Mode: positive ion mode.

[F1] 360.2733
95.088 : 64 | 99.072 : 40 | 102.055 : 484 C4H8NO2+ | 103.061 : 81 | 107.086 : 42 C8H11+
120.045 : 52 | 120.066 : 999 C4H10NO3+ | 121.102 : 108 C9H13+ | 135.116 : 107 | 149.131 : 62
223.207 : 125 C15H27O+ | 278.251 : 56 C18H32NO+ loss of CH6O4 | 324.254 : 83 C19H34NO3+ loss of 2 H2O | 342.266 : 41 C19H36NO4+ loss of H2O
Annotation?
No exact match. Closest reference: FA 15:1 amide of threonine ([M+H]+ 342.2639), shifted by +18.0106 (+H2O). (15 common, 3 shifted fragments) Ion formula C19H38NO5+. Most simply water added: a hydrated form, or a less dehydrated ion of the same compound, position undetermined. The scaffold is a hypothesis. tR 4.9 min.

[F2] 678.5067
95.087 : 112 C7H11+ | 97.105 : 93 | 109.102 : 169 C8H13+ | 123.117 : 57 C9H15+ | 137.134 : 165 C10H17+
165.159 : 54 | 225.222 : 47 C15H29O+ | 239.235 : 75 | 240.244 : 51 | 268.270 : 86
299.250 : 84 | 537.486 : 999 C34H65O4+ | 538.487 : 535 C33H64NO4+ | 539.485 : 90
Annotation?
Level 3: PE 31:0 | C36H72NO8P | [M+H]+. tR 8.6 min.

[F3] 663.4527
383.139 : 113 C22H24O4P+ | 439.203 : 410 C26H32O4P+ | 440.206 : 107 | 495.264 : 999 C30H40O4P+ | 496.269 : 310
497.271 : 49 | 551.328 : 559 C34H48O4P+ | 552.331 : 178 | 607.389 : 200 C38H56O4P+ loss of C4H8 | 608.393 : 100
663.451 : 47 C42H64O4P+ (precursor)
What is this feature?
[M+H]+, C42H63O4P, CC(C)(C)c1ccc(OP(=O)(Oc2ccc(C(C)(C)C)cc2C(C)(C)C)Oc2ccc(C(C)(C)C)cc2C(C)(C)C)c(C(C)(C)C)c1, Tris(2,4-di-tert-butylphenyl)phosphate [level 2]. Class: Organic acids and derivatives / Organic phosphoric acids and derivatives. tR 10.2 min.

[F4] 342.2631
95.088 : 74 | 97.074 : 54 | 97.104 : 57 | 106.051 : 999 C3H8NO3+ | 107.047 : 93
109.103 : 149 C8H13+ | 111.115 : 57 | 121.106 : 142 | 137.106 : 54 | 137.137 : 81
163.143 : 67 | 166.159 : 51 C11H20N+ | 278.248 : 132 C18H32NO+ loss of CH2O2 + H2O | 324.250 : 221
Identity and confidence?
Composition C19H36NO4+; not identified further. Likely class: Carboxylic acids and derivatives. tR 5.0 min.

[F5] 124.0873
107.062 : 180 C6H7N2+ loss of NH3 | 122.069 : 46 | 122.099 : 116 | 124.086 : 999 C6H10N3+ (precursor)
What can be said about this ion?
Composition C6H10N3+; not identified further. May be an in-source fragment. tR 12.2 min.

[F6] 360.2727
97.105 : 45 | 106.051 : 999 C3H8NO3+ | 107.052 : 67 | 107.087 : 102 | 111.081 : 47 C7H11O+
120.066 : 102 | 121.102 : 91 C9H13+ | 122.103 : 45 | 123.118 : 52 C9H15+ | 135.118 : 118 C10H15+
163.149 : 66 C12H19+ | 219.211 : 73 C16H27+ | 237.220 : 160 | 324.254 : 99 C19H34NO3+ loss of 2 H2O
Best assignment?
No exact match. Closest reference: FA 16:1 amide of serine ([M+H]+ 342.2639), shifted by +18.0106 (+H2O). (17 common, 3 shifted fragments) That gives C19H38NO5+. The link is tentative. tR 4.9 min.

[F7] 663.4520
383.141 : 110 C22H24O4P+ | 439.200 : 368 | 440.205 : 107 | 495.264 : 999 C30H40O4P+ | 496.265 : 321
497.269 : 53 | 551.326 : 553 C34H48O4P+ | 552.329 : 165 | 607.388 : 198 C38H56O4P+ loss of C4H8 | 608.389 : 70
663.456 : 42 C42H64O4P+ (precursor)
What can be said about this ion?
[M+H]+ of Tris(2,4-di-tert-butylphenyl)phosphate (C42H63O4P); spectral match. CC(C)(C)c1ccc(OP(=O)(Oc2ccc(C(C)(C)C)cc2C(C)(C)C)Oc2ccc(C(C)(C)C)cc2C(C)(C)C)c(C(C)(C)C)c1. tR 10.3 min.

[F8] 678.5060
97.102 : 112 C7H13+ | 111.120 : 231 | 121.101 : 105 C9H13+ | 123.116 : 125 C9H15+ | 156.141 : 78
165.163 : 105 C12H21+ | 284.809 : 110 | 285.241 : 117 C17H33O3+ | 313.276 : 93 C19H37O3+ | 338.333 : 105
537.488 : 999 C34H65O4+ | 538.442 : 83 | 538.493 : 386 | 539.494 : 157
Which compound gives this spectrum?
Fragments are those of a phosphatidylethanolamine. Mass fits PE 31:0, C36H72NO8P, as [M+H]+. Sum composition; the individual chains are not resolved. tR 8.5 min.

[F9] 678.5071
95.088 : 127 | 109.102 : 57 C8H13+ | 111.116 : 82 C8H15+ | 125.131 : 73 | 141.045 : 50
155.012 : 67 | 221.221 : 83 | 239.231 : 67 | 268.265 : 82 C17H34NO+ | 299.258 : 94 C18H35O3+
300.251 : 59 | 537.492 : 999 C34H65O4+ | 538.487 : 343 C33H64NO4+ | 539.496 : 76
Which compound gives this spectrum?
PE 31:0, C36H72NO8P, [M+H]+; phosphatidylethanolamine by its class-specific fragments. tR 8.5 min.

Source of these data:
Species: Bacillus subtilis
Acquired on: maXis
Strain: EA-CB0015
Genotype: morphotype S
Project: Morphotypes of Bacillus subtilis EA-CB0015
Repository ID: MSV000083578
